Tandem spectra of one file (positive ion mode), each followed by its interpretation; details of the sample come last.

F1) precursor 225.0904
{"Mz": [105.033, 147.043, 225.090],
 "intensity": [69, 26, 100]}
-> Likely formula C15H12O2 ([M+H]+, ion C15H13O2+). Retention time: 9.6 min.
Fragment ions: 225.090 precursor | 147.043 C9H7O2+ (loss of C6H6) | 105.033 C7H5O+ (loss of C8H8O)
Chance of each structure for C15H12O2 [M+H]+: 48% Dibenzoylmethane, O=C(CC(=O)c1ccccc1)c1ccccc1 | 8% 4-Hydroxychalcone, O=C(C=Cc1ccc(O)cc1)c1ccccc1 | 44% none of these

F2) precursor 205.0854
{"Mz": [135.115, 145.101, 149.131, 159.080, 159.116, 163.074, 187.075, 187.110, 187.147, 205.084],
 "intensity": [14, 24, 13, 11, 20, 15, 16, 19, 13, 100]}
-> Ion formula C12H13O3+; adduct and structure open. Retention time: 9.7 min.
Fragment ions: 205.084 precursor | 187.075 C12H11O2+ (loss of H2O) | 163.074 C10H11O2+ (loss of C2H2O) | 159.080 C11H11O+ (loss of CH2O2)

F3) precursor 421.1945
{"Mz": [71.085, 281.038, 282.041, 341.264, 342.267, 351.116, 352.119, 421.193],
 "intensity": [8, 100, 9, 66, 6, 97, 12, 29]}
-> No confident match or formula. Retention time: 10.8 min.

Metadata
Source given for the study: environmental samples
MS platform: LTQ Orbitrap Elite
Material: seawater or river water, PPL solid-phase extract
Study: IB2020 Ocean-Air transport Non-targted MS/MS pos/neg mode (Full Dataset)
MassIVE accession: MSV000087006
